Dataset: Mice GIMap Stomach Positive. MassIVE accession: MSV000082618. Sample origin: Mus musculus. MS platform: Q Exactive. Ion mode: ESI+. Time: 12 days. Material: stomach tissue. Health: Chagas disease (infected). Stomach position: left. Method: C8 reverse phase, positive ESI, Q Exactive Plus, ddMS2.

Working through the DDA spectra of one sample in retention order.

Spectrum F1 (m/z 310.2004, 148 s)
x=60.0810, intensity=5, annotation=C3H10N+
x=79.0542, intensity=6, annotation=C6H7+
x=81.0698, intensity=10, annotation=C6H9+
x=85.0283, intensity=100, annotation=C4H5O2+
x=93.0697, intensity=7, annotation=C7H9+
x=105.0698, intensity=4, annotation=C8H9+
x=121.1011, intensity=5, annotation=C9H13+ (C8H15NO4 lost)
x=251.1275, intensity=7, annotation=C14H19O4+ (C3H9N lost)
x=310.2011, intensity=45, annotation=precursor
Assignment: Level 3: CAR 10:3 | C17H27NO4 | [M+H]+.

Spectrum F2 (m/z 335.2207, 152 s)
x=55.0545, intensity=21, annotation=C4H7+
x=67.0542, intensity=16, annotation=C5H7+
x=71.0490, intensity=13, annotation=C4H7O+
x=79.0541, intensity=17, annotation=C6H7+
x=81.0698, intensity=16, annotation=C6H9+
x=87.0439, intensity=31, annotation=C4H7O2+
x=91.0540, intensity=57, annotation=C7H7+
x=93.0697, intensity=20, annotation=C7H9+
x=101.0596, intensity=29, annotation=C5H9O2+
x=105.0697, intensity=43, annotation=C8H9+
x=111.0438, intensity=13, annotation=C6H7O2+
x=117.0696, intensity=35, annotation=C9H9+
x=119.0853, intensity=78, annotation=C9H11+
x=129.0544, intensity=20, annotation=C6H9O3+
x=131.0853, intensity=29, annotation=C10H11+
x=133.1010, intensity=30, annotation=C10H13+
x=175.1478, intensity=31, annotation=C13H19+ (C7H12O4 lost)
x=187.1478, intensity=40, annotation=C14H19+ (C6H12O4 lost)
x=189.1634, intensity=100, annotation=C14H21+ (C6H10O4 lost)
x=299.1999, intensity=30, annotation=C20H27O2+ (2 H2O lost)
x=317.2103, intensity=53, annotation=C20H29O3+ (H2O lost)
x=335.2191, intensity=17, annotation=precursor
Assignment: Composition C20H31O4+; not identified further. Estimated probability 1.00.

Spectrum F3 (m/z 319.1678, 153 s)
x=56.0497, intensity=25, annotation=C3H6N+
x=61.0108, intensity=20, annotation=C2H5S+
x=86.0963, intensity=100, annotation=C5H12N+
x=98.0599, intensity=13, annotation=C5H8NO+
x=104.0527, intensity=40, annotation=C4H10NS+
x=146.0632, intensity=16, annotation=C6H12NOS+ (C8H15NO3 lost)
x=146.1173, intensity=86, annotation=C7H16NO2+ (C7H11NO2S lost)
x=174.0581, intensity=7, annotation=C7H12NO2S+ (C7H15NO2 lost)
Assignment: Likely formula C14H26N2O4S ([M+H]+, ion C14H27N2O4S+). Class: Carboxylic acids and derivatives. Estimated probability 0.99.
Chance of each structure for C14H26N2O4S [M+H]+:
COC(=O)C(CC(C)C)NC(=O)C(CCSC)NC(C)=O (in silico): 20%
other: 80%

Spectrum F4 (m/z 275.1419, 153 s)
x=55.0545, intensity=23, annotation=C4H7+
x=58.9952, intensity=12, annotation=C2H3S+
x=67.0543, intensity=15, annotation=C5H7+
x=81.0697, intensity=12, annotation=C6H9+ (C6H14N2O3S lost)
x=84.0442, intensity=14, annotation=C4H6NO+ (C8H17NO2S lost)
x=86.0963, intensity=18, annotation=C5H12N+ (C7H11NO3S lost)
x=87.0261, intensity=13, annotation=C4H7S+ (C8H16N2O3 lost)
x=91.0541, intensity=19, annotation=C7H7+ (C5H16N2O3S lost)
x=93.0698, intensity=15, annotation=C7H9+ (C5H14N2O3S lost)
x=95.0855, intensity=22, annotation=C7H11+ (C5H12N2O3S lost)
x=105.0697, intensity=20, annotation=C8H9+ (C4H14N2O3S lost)
x=114.1276, intensity=29, annotation=C7H16N+ (C5H7NO3S lost)
x=116.0163, intensity=24, annotation=C4H6NOS+ (C8H17NO2 lost)
x=116.0527, intensity=22, annotation=C5H10NS+ (C7H13NO3 lost)
x=119.0853, intensity=16, annotation=C9H11+ (C3H12N2O3S lost)
x=133.1011, intensity=14, annotation=C10H13+ (C2H10N2O3S lost)
x=147.1165, intensity=12, annotation=C11H15+ (CH8N2O3S lost)
x=172.1149, intensity=64, annotation=C9H18NS+ (C3H5NO3 lost)
x=172.1326, intensity=41, annotation=C9H18NO2+ (C3H5NOS lost)
x=177.0907, intensity=15, annotation=C11H13O2+ (CH10N2OS lost)
x=258.1155, intensity=39, annotation=C12H20NO3S+ (NH3 lost)
x=275.1415, intensity=100, annotation=precursor
Assignment: Likely formula C12H22N2O3S ([M+H]+, ion C12H23N2O3S+). Class: Carboxylic acids and derivatives. Estimated probability 0.90.
Chance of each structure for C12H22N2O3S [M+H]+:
CCCCCCC1NC(C(=O)NCC(=O)O)CS1 (in silico): 19%
other: 81%

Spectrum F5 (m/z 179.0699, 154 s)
x=76.0215, intensity=6
x=91.0541, intensity=12, annotation=C7H7+ (C3H4O3 lost)
x=119.0490, intensity=31, annotation=C8H7O+ (C2H4O2 lost)
x=147.0438, intensity=100, annotation=C9H7O2+ (CH4O lost)
Assignment: Composition C10H11O3+; not identified further. Class: Cinnamic acids and derivatives. Estimated probability 1.00.

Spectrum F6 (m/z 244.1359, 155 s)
x=55.0545, intensity=18, annotation=C4H7+ (C8H15NO2S lost)
x=56.0497, intensity=15, annotation=C3H6N+ (C9H16O2S lost)
x=58.9952, intensity=28, annotation=C2H3S+ (C10H19NO2 lost)
x=67.0543, intensity=25, annotation=C5H7+ (C7H15NO2S lost)
x=73.0105, intensity=17, annotation=C3H5S+ (C9H17NO2 lost)
x=76.0214, intensity=8, annotation=C2H6NS+ (C10H16O2 lost)
x=79.0541, intensity=32, annotation=C6H7+ (C6H15NO2S lost)
x=81.0698, intensity=32, annotation=C6H9+ (C6H13NO2S lost)
x=82.0650, intensity=12, annotation=C5H8N+ (C7H14O2S lost)
x=85.0105, intensity=13, annotation=C4H5S+ (C8H17NO2 lost)
x=86.0057, intensity=20, annotation=C3H4NS+ (C9H18O2 lost)
x=86.9897, intensity=9, annotation=C3H3OS+ (C9H19NO lost)
x=93.0697, intensity=43, annotation=C7H9+ (C5H13NO2S lost)
x=95.0854, intensity=19, annotation=C7H11+ (C5H11NO2S lost)
x=99.0261, intensity=11, annotation=C5H7S+ (C7H15NO2 lost)
x=112.0503, intensity=31
x=121.1010, intensity=35, annotation=C9H13+ (C3H9NO2S lost)
x=132.0112, intensity=30, annotation=C4H6NO2S+ (C8H16 lost)
x=140.1432, intensity=25, annotation=C9H18N+ (C3H4O2S lost)
x=155.0887, intensity=18, annotation=C9H15S+ (C3H7NO2 lost)
x=198.1309, intensity=11, annotation=C11H20NS+ (CH2O2 lost)
x=244.1362, intensity=100, annotation=precursor
Assignment: Composition C12H22NO2S+; not identified further. Class: Carboxylic acids and derivatives. Estimated probability 0.98.

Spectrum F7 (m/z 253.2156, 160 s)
x=55.0545, intensity=55, annotation=C4H7+ (C12H22O2 lost)
x=67.0543, intensity=52, annotation=C5H7+ (C11H22O2 lost)
x=69.0699, intensity=81, annotation=C5H9+ (C11H20O2 lost)
x=79.0541, intensity=28, annotation=C6H7+ (C10H22O2 lost)
x=81.0698, intensity=100, annotation=C6H9+ (C10H20O2 lost)
x=83.0854, intensity=48, annotation=C6H11+ (C10H18O2 lost)
x=91.0540, intensity=26, annotation=C7H7+ (C9H22O2 lost)
x=93.0698, intensity=39, annotation=C7H9+ (C9H20O2 lost)
x=95.0854, intensity=86, annotation=C7H11+ (C9H18O2 lost)
x=97.1011, intensity=37, annotation=C7H13+ (C9H16O2 lost)
x=107.0855, intensity=27, annotation=C8H11+ (C8H18O2 lost)
x=109.1010, intensity=38, annotation=C8H13+ (C8H16O2 lost)
x=119.0854, intensity=28, annotation=C9H11+ (C7H18O2 lost)
x=120.0806, intensity=27
x=121.1009, intensity=36, annotation=C9H13+ (C7H16O2 lost)
x=133.1011, intensity=27, annotation=C10H13+ (C6H16O2 lost)
x=135.1168, intensity=26, annotation=C10H15+ (C6H14O2 lost)
x=137.0593, intensity=30
x=177.0115, intensity=29
x=217.1948, intensity=38, annotation=C16H25+ (2 H2O lost)
x=235.2050, intensity=35, annotation=C16H27O+ (H2O lost)
x=253.2158, intensity=37, annotation=precursor
Assignment: The ion is best explained as C16H29O2+.

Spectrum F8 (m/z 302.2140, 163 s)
x=55.0545, intensity=32, annotation=C4H7+
x=67.0543, intensity=61, annotation=C5H7+
x=69.0699, intensity=41, annotation=C5H9+
x=72.0807, intensity=29, annotation=C4H10N+
x=79.0541, intensity=18, annotation=C6H7+
x=81.0698, intensity=100, annotation=C6H9+
x=83.0854, intensity=24, annotation=C6H11+
x=86.0963, intensity=65, annotation=C5H12N+
x=91.0541, intensity=18, annotation=C7H7+
x=93.0697, intensity=24, annotation=C7H9+
x=95.0854, intensity=100, annotation=C7H11+
x=107.0854, intensity=21, annotation=C8H11+ (C8H21NO2S lost)
x=109.1010, intensity=59, annotation=C8H13+ (C8H19NO2S lost)
x=119.0854, intensity=22, annotation=C9H11+ (C7H21NO2S lost)
x=123.1166, intensity=21, annotation=C9H15+ (C7H17NO2S lost)
x=133.1010, intensity=24, annotation=C10H13+ (C6H19NO2S lost)
x=143.1177, intensity=51
x=165.1636, intensity=99, annotation=C12H21+ (C4H11NO2S lost)
x=171.1125, intensity=19
x=189.1635, intensity=77, annotation=C14H21+ (C2H11NO2S lost)
x=207.1741, intensity=65, annotation=C14H23O+ (C2H9NOS lost)
x=285.1879, intensity=49, annotation=C16H29O2S+ (NH3 lost)
Assignment: Tentative composition C16H32NO2S+. Estimated probability 0.81.

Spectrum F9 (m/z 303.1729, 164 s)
x=55.0545, intensity=10, annotation=C4H7+
x=57.0701, intensity=10, annotation=C4H9+
x=58.9952, intensity=9, annotation=C2H3S+
x=67.0543, intensity=11, annotation=C5H7+
x=69.0699, intensity=17, annotation=C5H9+
x=81.0698, intensity=19, annotation=C6H9+
x=83.0855, intensity=9, annotation=C6H11+
x=87.0262, intensity=14, annotation=C4H7S+
x=112.0392, intensity=9, annotation=C5H6NO2+ (C9H21NOS lost)
x=116.0163, intensity=21, annotation=C4H6NOS+ (C10H21NO2 lost)
x=116.0527, intensity=19, annotation=C5H10NS+ (C9H17NO3 lost)
x=124.0756, intensity=8, annotation=C7H10NO+ (C7H17NO2S lost)
x=130.0497, intensity=10, annotation=C5H8NO3+ (C9H19NS lost)
x=142.1589, intensity=25, annotation=C9H20N+ (C5H7NO3S lost)
x=154.1589, intensity=7, annotation=C10H20N+ (C4H7NO3S lost)
x=157.1044, intensity=6, annotation=C9H17S+ (C5H10N2O3 lost)
x=162.0217, intensity=8, annotation=C5H8NO3S+ (C9H19N lost)
x=180.1017, intensity=27, annotation=C10H14NO2+ (C4H13NOS lost)
x=200.1466, intensity=54, annotation=C11H22NS+ (C3H5NO3 lost)
x=200.1646, intensity=39, annotation=C11H22NO2+ (C3H5NOS lost)
x=286.1467, intensity=32, annotation=C14H24NO3S+ (NH3 lost)
x=303.1732, intensity=100, annotation=precursor
Assignment: Composition C14H27N2O3S+; not identified further. Class: Carboxylic acids and derivatives. Estimated probability 0.97.

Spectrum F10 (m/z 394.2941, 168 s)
x=60.0809, intensity=16, annotation=C3H10N+
x=67.0543, intensity=8, annotation=C5H7+
x=69.0699, intensity=4, annotation=C5H9+
x=79.0542, intensity=6, annotation=C6H7+
x=81.0698, intensity=8, annotation=C6H9+
x=85.0283, intensity=100, annotation=C4H5O2+
x=93.0697, intensity=10, annotation=C7H9+
x=95.0854, intensity=7, annotation=C7H11+
x=107.0853, intensity=5, annotation=C8H11+
x=121.1010, intensity=4, annotation=C9H13+
x=377.2622, intensity=9
x=394.2944, intensity=76, annotation=precursor
Assignment: Composition C23H40NO4+; not identified further. Class: Fatty Acyls. Estimated probability 1.00.

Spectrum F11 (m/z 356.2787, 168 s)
x=55.0545, intensity=6, annotation=C4H7+
x=60.0446, intensity=18, annotation=C2H6NO+
x=67.0543, intensity=17, annotation=C5H7+
x=69.0699, intensity=7, annotation=C5H9+
x=79.0541, intensity=5, annotation=C6H7+
x=81.0698, intensity=24, annotation=C6H9+
x=83.0854, intensity=4, annotation=C6H11+
x=85.0283, intensity=4, annotation=C4H5O2+
x=91.0540, intensity=4, annotation=C7H7+
x=93.0698, intensity=7, annotation=C7H9+
x=95.0854, intensity=22, annotation=C7H11+
x=105.0697, intensity=5, annotation=C8H9+
x=107.0853, intensity=6, annotation=C8H11+
x=109.1010, intensity=10, annotation=C8H13+
x=119.0854, intensity=4, annotation=C9H11+
x=121.1010, intensity=5, annotation=C9H13+
x=123.1166, intensity=3, annotation=C9H15+
x=133.1010, intensity=4, annotation=C10H13+
x=158.1536, intensity=4, annotation=C9H20NO+ (C11H18O3 lost)
x=296.2578, intensity=5, annotation=C18H34NO2+ (C2H4O2 lost)
x=314.2684, intensity=9, annotation=C18H36NO3+ (C2H2O lost)
x=356.2783, intensity=100, annotation=precursor
Assignment: Composition C20H38NO4+; not identified further. Estimated probability 1.00.

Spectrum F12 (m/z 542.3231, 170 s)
x=60.0810, intensity=11, annotation=C3H10N+
x=71.0729, intensity=5
x=86.0963, intensity=41, annotation=C5H12N+
x=98.9840, intensity=4, annotation=H4O4P+
x=104.1068, intensity=40, annotation=C5H14NO+
x=124.9997, intensity=26, annotation=C2H6O4P+
x=184.0731, intensity=100, annotation=C5H15NO4P+
x=542.3234, intensity=9, annotation=precursor
Assignment: Level 3: LPC 20:5 | C28H48NO7P | [M+H]+.

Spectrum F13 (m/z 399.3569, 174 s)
x=57.0701, intensity=5, annotation=C4H9+
x=84.0807, intensity=100, annotation=C5H10N+
x=85.0283, intensity=38
x=86.0316, intensity=8
x=129.1020, intensity=24, annotation=C6H13N2O+
x=144.1017, intensity=27, annotation=C7H14NO2+
x=161.1282, intensity=7, annotation=C7H17N2O2+
Assignment: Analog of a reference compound (CCCCCCCCCCCCCCCC(=O)NCCCCC(N)C(=O)O); mass difference +14.0157, +CH2. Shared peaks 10, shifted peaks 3. So [M+H]+ of C23H46N2O3. Suggests one more CH2 (methylated form or homolog). The formula is firmer than the structure.

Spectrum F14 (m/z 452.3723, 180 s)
x=55.0545, intensity=12, annotation=C4H7+
x=56.0497, intensity=5, annotation=C3H6N+
x=57.0701, intensity=5, annotation=C4H9+
x=58.0653, intensity=13, annotation=C3H8N+
x=60.0809, intensity=14, annotation=C3H10N+
x=67.0542, intensity=6, annotation=C5H7+
x=69.0699, intensity=12, annotation=C5H9+
x=81.0698, intensity=6, annotation=C6H9+
x=83.0854, intensity=8, annotation=C6H11+
x=84.0807, intensity=19, annotation=C5H10N+
x=85.0283, intensity=100, annotation=C4H5O2+
x=86.0963, intensity=9, annotation=C5H12N+
x=95.0853, intensity=6, annotation=C7H11+
x=97.1011, intensity=5, annotation=C7H13+
x=98.9840, intensity=7
x=104.1068, intensity=10, annotation=C5H14NO+
x=124.9996, intensity=6
x=155.0101, intensity=6
x=280.2994, intensity=70, annotation=C19H38N+ (C8H12O4 lost)
x=298.3099, intensity=35, annotation=C19H40NO+ (C8H10O3 lost)
x=434.3022, intensity=22
x=452.3720, intensity=56, annotation=precursor
Assignment: [M+H]+ of CAR 20:2, C27H49NO4 (rule-based lipid annotation).

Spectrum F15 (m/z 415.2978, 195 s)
x=55.0181, intensity=5, annotation=C3H3O+
x=55.0545, intensity=10, annotation=C4H7+
x=57.0701, intensity=7, annotation=C4H9+
x=58.9952, intensity=5, annotation=C2H3S+
x=67.0543, intensity=7, annotation=C5H7+
x=69.0699, intensity=11, annotation=C5H9+
x=81.0698, intensity=9, annotation=C6H9+
x=83.0854, intensity=8, annotation=C6H11+
x=87.0262, intensity=10, annotation=C4H7S+
x=95.0854, intensity=7, annotation=C7H11+
x=97.1011, intensity=5, annotation=C7H13+
x=99.0262, intensity=7, annotation=C5H7S+
x=116.0163, intensity=9, annotation=C4H6NOS+
x=116.0527, intensity=16, annotation=C5H10NS+
x=119.0854, intensity=13, annotation=C9H11+
x=130.0320, intensity=5, annotation=C5H8NOS+
x=254.2839, intensity=11, annotation=C17H36N+ (C5H7NO3S lost)
x=266.2841, intensity=6, annotation=C18H36N+ (C4H7NO3S lost)
x=298.2557, intensity=15, annotation=C18H36NS+ (C4H7NO3 lost)
x=312.2888, intensity=20, annotation=C19H38NO2+ (C3H5NOS lost)
x=398.2715, intensity=16, annotation=C22H40NO3S+ (NH3 lost)
x=415.2982, intensity=100, annotation=precursor
Assignment: Likely formula C22H42N2O3S ([M+H]+, ion C22H43N2O3S+). Estimated probability 0.73.
Chance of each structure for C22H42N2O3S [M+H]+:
CCCCCCCCCCCCCCCC1NC(C(=O)NC(C)C(=O)O)CS1 (in silico): 17%
other: 83%

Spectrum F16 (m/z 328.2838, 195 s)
x=57.0701, intensity=19, annotation=C4H9+
x=62.0602, intensity=76, annotation=C2H8NO+
x=67.0543, intensity=7, annotation=C5H7+
x=71.0855, intensity=11, annotation=C5H11+
x=81.0698, intensity=8, annotation=C6H9+
x=83.0855, intensity=4, annotation=C6H11+
x=85.1011, intensity=5, annotation=C6H13+
x=90.0549, intensity=100, annotation=C3H8NO2+
x=95.0854, intensity=11, annotation=C7H11+
x=109.1011, intensity=4, annotation=C8H13+
x=310.3089, intensity=5
x=311.2938, intensity=9
Assignment: Likely formula C19H37NO3 ([M+H]+, ion C19H38NO3+). Class: Carboxylic acids and derivatives. Estimated probability 0.97.
Chance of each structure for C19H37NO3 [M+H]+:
Ala-C16:0, CCCCCCCCCCCCCCCC(=O)NC(C)C(=O)O: 27%
C16:0-NAGME, CCCCCCCCCCCCCCCC(=O)NCC(=O)OC: 5%
other: 68%

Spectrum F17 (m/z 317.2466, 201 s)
x=57.0337, intensity=13
x=57.0701, intensity=13, annotation=C4H9+
x=67.0542, intensity=25, annotation=C5H7+
x=75.0440, intensity=12
x=79.0541, intensity=15, annotation=C6H7+
x=81.0698, intensity=29, annotation=C6H9+
x=91.0541, intensity=23, annotation=C7H7+
x=93.0697, intensity=21, annotation=C7H9+
x=95.0854, intensity=22, annotation=C7H11+
x=105.0697, intensity=21, annotation=C8H9+
x=107.0853, intensity=13, annotation=C8H11+
x=109.1010, intensity=13, annotation=C8H13+
x=119.0854, intensity=23, annotation=C9H11+ (C12H22O2 lost)
x=121.1009, intensity=17, annotation=C9H13+ (C12H20O2 lost)
x=131.0853, intensity=12, annotation=C10H11+ (C11H22O2 lost)
x=133.1009, intensity=21, annotation=C10H13+ (C11H20O2 lost)
x=135.1166, intensity=13, annotation=C10H15+ (C11H18O2 lost)
x=147.1165, intensity=14, annotation=C11H15+ (C10H18O2 lost)
x=161.1321, intensity=14, annotation=C12H17+ (C9H16O2 lost)
x=175.1478, intensity=11, annotation=C13H19+ (C8H14O2 lost)
x=285.2209, intensity=18, annotation=C20H29O+ (CH4O lost)
x=317.2469, intensity=100, annotation=precursor
Assignment: Level 3: related to the [M+H]+ ion of 6-pentadeca-1,3,6,9-tetraenyloxan-2-one, CCCCCC=CCC=CCC=CC=CC1CCCC(=O)O1, with +CH2 (+14.0157 Da). (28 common, 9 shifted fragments) Likely C21H32O2, observed as [M+H]+. Suggests one more CH2 (methylated form or homolog). The scaffold is a hypothesis.

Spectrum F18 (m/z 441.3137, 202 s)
x=55.0545, intensity=12, annotation=C4H7+
x=58.9952, intensity=7, annotation=C2H3S+
x=67.0543, intensity=16, annotation=C5H7+
x=69.0699, intensity=13, annotation=C5H9+
x=81.0698, intensity=19, annotation=C6H9+
x=83.0855, intensity=7, annotation=C6H11+
x=87.0262, intensity=7, annotation=C4H7S+
x=90.0548, intensity=9, annotation=C3H8NO2+
x=93.0697, intensity=8, annotation=C7H9+
x=95.0854, intensity=18, annotation=C7H11+
x=97.0105, intensity=12, annotation=C5H5S+
x=99.0262, intensity=7, annotation=C5H7S+
x=109.1010, intensity=8, annotation=C8H13+
x=116.0163, intensity=15, annotation=C4H6NOS+
x=116.0527, intensity=10, annotation=C5H10NS+
x=177.0544, intensity=6, annotation=C10H9O3+
x=266.2838, intensity=10, annotation=C18H36N+ (C6H9NO3S lost)
x=307.2449, intensity=8, annotation=C20H35S+ (C4H10N2O3 lost)
x=324.2715, intensity=28, annotation=C20H38NS+ (C4H7NO3 lost)
x=338.3050, intensity=40, annotation=C21H40NO2+ (C3H5NOS lost)
x=424.2870, intensity=8, annotation=C24H42NO3S+ (NH3 lost)
x=441.3134, intensity=100, annotation=precursor
Assignment: Tentative composition C24H45N2O3S+. Estimated probability 0.54.

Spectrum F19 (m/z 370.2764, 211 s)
x=55.0545, intensity=13, annotation=C4H7+
x=57.0701, intensity=4, annotation=C4H9+
x=58.9952, intensity=12, annotation=C2H3S+
x=67.0543, intensity=20, annotation=C5H7+
x=69.0699, intensity=12, annotation=C5H9+
x=72.0807, intensity=6, annotation=C4H10N+
x=76.0215, intensity=9, annotation=C2H6NS+
x=79.0542, intensity=5, annotation=C6H7+
x=81.0698, intensity=19, annotation=C6H9+
x=83.0854, intensity=8, annotation=C6H11+
x=86.9898, intensity=4, annotation=C3H3OS+
x=87.0262, intensity=10, annotation=C4H7S+
x=88.0214, intensity=4, annotation=C3H6NS+
x=93.0698, intensity=6, annotation=C7H9+
x=95.0854, intensity=19, annotation=C7H11+
x=97.1010, intensity=5, annotation=C7H13+
x=101.0418, intensity=4, annotation=C5H9S+
x=107.0853, intensity=4, annotation=C8H11+
x=109.1010, intensity=8, annotation=C8H13+
x=266.2838, intensity=11, annotation=C18H36N+ (C3H4O2S lost)
x=324.2715, intensity=6, annotation=C20H38NS+ (CH2O2 lost)
x=370.2767, intensity=100, annotation=precursor
Assignment: Tentative composition C21H40NO2S+. Estimated probability 0.66.
Chance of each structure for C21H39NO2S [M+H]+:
CCCCCCCCC=CCCCCCCCC1NC(C(=O)O)CS1 (in silico): 16%
other: 84%

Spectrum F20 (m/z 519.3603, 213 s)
x=55.0545, intensity=13, annotation=C4H7+
x=57.0701, intensity=13, annotation=C4H9+
x=67.0542, intensity=7, annotation=C5H7+
x=69.0699, intensity=12, annotation=C5H9+
x=81.0698, intensity=10, annotation=C6H9+
x=83.0854, intensity=9, annotation=C6H11+
x=87.0262, intensity=12, annotation=C4H7S+
x=95.0854, intensity=9, annotation=C7H11+
x=99.0262, intensity=14, annotation=C5H7S+
x=104.1068, intensity=20, annotation=C5H14NO+
x=116.0526, intensity=26, annotation=C5H10NS+
x=120.0806, intensity=100, annotation=C8H10N+
x=166.0860, intensity=17, annotation=C9H12NO2+
x=174.0910, intensity=10, annotation=C11H12NO+
x=206.0631, intensity=14, annotation=C11H12NOS+
x=268.2994, intensity=16, annotation=C18H38N+
x=326.2870, intensity=53, annotation=C20H40NS+ (C10H11NO3 lost)
x=370.3460, intensity=8, annotation=C26H44N+ (C4H7NO3S lost)
x=416.3513, intensity=13, annotation=C27H46NO2+ (C3H5NOS lost)
x=460.2505, intensity=8
x=502.3336, intensity=14, annotation=C30H48NO3S+ (NH3 lost)
x=519.3616, intensity=98, annotation=precursor
Assignment: Likely formula C30H50N2O3S ([M+H]+, ion C30H51N2O3S+). Class: Carboxylic acids and derivatives. Estimated probability 0.92.
Chance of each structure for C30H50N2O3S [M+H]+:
CCCCCCCCCCCCCCCCCC1NC(C(=O)NC(Cc2ccccc2)C(=O)O)CS1 (in silico): 21%
other: 79%

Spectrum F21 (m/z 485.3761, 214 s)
x=55.0545, intensity=10, annotation=C4H7+
x=57.0701, intensity=13, annotation=C4H9+
x=67.0543, intensity=6, annotation=C5H7+
x=69.0699, intensity=10, annotation=C5H9+
x=71.0855, intensity=7, annotation=C5H11+
x=81.0698, intensity=7, annotation=C6H9+
x=83.0854, intensity=7, annotation=C6H11+
x=86.0963, intensity=34, annotation=C5H12N+
x=87.0262, intensity=7, annotation=C4H7S+
x=95.0854, intensity=7, annotation=C7H11+
x=97.1011, intensity=5, annotation=C7H13+
x=99.0262, intensity=8, annotation=C5H7S+
x=116.0527, intensity=18, annotation=C5H10NS+
x=132.1018, intensity=5, annotation=C6H14NO2+
x=140.1069, intensity=5, annotation=C8H14NO+
x=172.0788, intensity=8, annotation=C8H14NOS+
x=268.2997, intensity=8, annotation=C18H38N+
x=313.2733, intensity=13, annotation=C19H37O3+ (C8H16N2S lost)
x=326.2870, intensity=31, annotation=C20H40NS+ (C7H13NO3 lost)
x=382.3682, intensity=11, annotation=C24H48NO2+ (C3H5NOS lost)
x=468.3499, intensity=10, annotation=C27H50NO3S+ (NH3 lost)
x=485.3763, intensity=100, annotation=precursor
Assignment: Likely formula C27H52N2O3S ([M+H]+, ion C27H53N2O3S+). Class: Carboxylic acids and derivatives. Estimated probability 0.93.

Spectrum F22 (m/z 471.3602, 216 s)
x=55.0545, intensity=9, annotation=C4H7+
x=56.0497, intensity=5, annotation=C3H6N+
x=57.0701, intensity=8, annotation=C4H9+
x=67.0543, intensity=7, annotation=C5H7+
x=69.0699, intensity=11, annotation=C5H9+
x=81.0698, intensity=7, annotation=C6H9+
x=83.0854, intensity=7, annotation=C6H11+
x=86.0963, intensity=53, annotation=C5H12N+
x=87.0262, intensity=8, annotation=C4H7S+
x=95.0854, intensity=7, annotation=C7H11+
x=99.0262, intensity=8, annotation=C5H7S+
x=116.0527, intensity=18, annotation=C5H10NS+
x=140.1069, intensity=12, annotation=C8H14NO+
x=146.1174, intensity=20, annotation=C7H16NO2+
x=172.0787, intensity=10, annotation=C8H14NOS+
x=200.1278, intensity=6, annotation=C10H18NO3+
x=240.2684, intensity=11, annotation=C16H34N+
x=298.2559, intensity=34, annotation=C18H36NS+ (C8H15NO3 lost)
x=368.3520, intensity=14, annotation=C23H46NO2+ (C3H5NOS lost)
x=411.3391, intensity=8, annotation=C24H47N2OS+ (C2H4O2 lost)
x=454.3338, intensity=10, annotation=C26H48NO3S+ (NH3 lost)
x=471.3608, intensity=100, annotation=precursor
Assignment: Tentative composition C26H51N2O3S+. Estimated probability 0.66.

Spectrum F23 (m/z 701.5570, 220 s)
x=60.0809, intensity=7, annotation=C3H10N+
x=86.0962, intensity=33, annotation=C5H12N+
x=124.9996, intensity=24, annotation=C2H6O4P+
x=184.0730, intensity=100, annotation=C5H15NO4P+
Assignment: SM 34:2;O2, C39H77N2O6P, [M+H]+; sphingomyelin by its class-specific fragments.

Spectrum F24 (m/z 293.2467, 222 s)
x=55.0545, intensity=62, annotation=C4H7+
x=57.0701, intensity=29, annotation=C4H9+
x=67.0543, intensity=65, annotation=C5H7+
x=69.0699, intensity=94, annotation=C5H9+
x=81.0698, intensity=100, annotation=C6H9+
x=83.0854, intensity=70, annotation=C6H11+
x=91.0541, intensity=28, annotation=C7H7+
x=93.0698, intensity=37, annotation=C7H9+
x=95.0854, intensity=81, annotation=C7H11+ (C12H22O2 lost)
x=97.1011, intensity=56, annotation=C7H13+ (C12H20O2 lost)
x=105.0697, intensity=23, annotation=C8H9+ (C11H24O2 lost)
x=107.0854, intensity=30, annotation=C8H11+ (C11H22O2 lost)
x=109.1010, intensity=47, annotation=C8H13+ (C11H20O2 lost)
x=119.0853, intensity=32, annotation=C9H11+ (C10H22O2 lost)
x=121.1011, intensity=30, annotation=C9H13+ (C10H20O2 lost)
x=133.1011, intensity=34, annotation=C10H13+ (C9H20O2 lost)
x=135.1166, intensity=25, annotation=C10H15+ (C9H18O2 lost)
x=147.1166, intensity=25, annotation=C11H15+ (C8H18O2 lost)
x=149.1324, intensity=24, annotation=C11H17+ (C8H16O2 lost)
x=161.1322, intensity=23, annotation=C12H17+ (C7H16O2 lost)
x=245.2260, intensity=92, annotation=C18H29+ (CH4O2 lost)
x=263.2365, intensity=92, annotation=C18H31O+ (CH2O lost)
Assignment: Composition C19H33O2+; not identified further. Estimated probability 1.00.
Chance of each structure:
CCCCCCC(O)CC=CCCCCCCCC(=O)OCO as [M+H-2H2O]+ (in silico): 11%
methyl (Z)-12-hydroxyoctadec-9-eneperoxoate, CCCCCCC(O)CC=CCCCCCCCC(=O)OOC as [M+H-2H2O]+: 6%
hydroxymethyl (9Z,12Z)-octadeca-9,12-dienoate, CCCCCC=CCC=CCCCCCCCC(=O)OCO as [M+H-H2O]+: 4%
11-hydroxy-11-(2-pentylcyclopropyl)undec-9-enoic acid, CCCCCC1CC1C(O)C=CCCCCCCCC(=O)O as [M+H-H2O]+: 3%
other: 76%

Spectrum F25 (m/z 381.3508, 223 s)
x=55.0545, intensity=19, annotation=C4H7+
x=67.0543, intensity=23, annotation=C5H7+
x=69.0699, intensity=29, annotation=C5H9+
x=81.0698, intensity=55, annotation=C6H9+
x=83.0854, intensity=19, annotation=C6H11+
x=93.0698, intensity=28, annotation=C7H9+
x=95.0854, intensity=56, annotation=C7H11+
x=105.0697, intensity=24, annotation=C8H9+
x=107.0854, intensity=28, annotation=C8H11+
x=109.1011, intensity=46, annotation=C8H13+
x=119.0854, intensity=22, annotation=C9H11+
x=121.1010, intensity=24, annotation=C9H13+
x=123.1167, intensity=17, annotation=C9H15+
x=133.1011, intensity=20, annotation=C10H13+
x=135.1166, intensity=26, annotation=C10H15+
x=147.1166, intensity=42, annotation=C11H15+
x=149.1324, intensity=20, annotation=C11H17+
x=159.1167, intensity=21, annotation=C12H15+
x=161.1323, intensity=38, annotation=C12H17+
x=175.1479, intensity=15, annotation=C13H19+
x=184.0731, intensity=15
x=381.3518, intensity=100, annotation=precursor
Assignment: The ion is best explained as C28H45+.
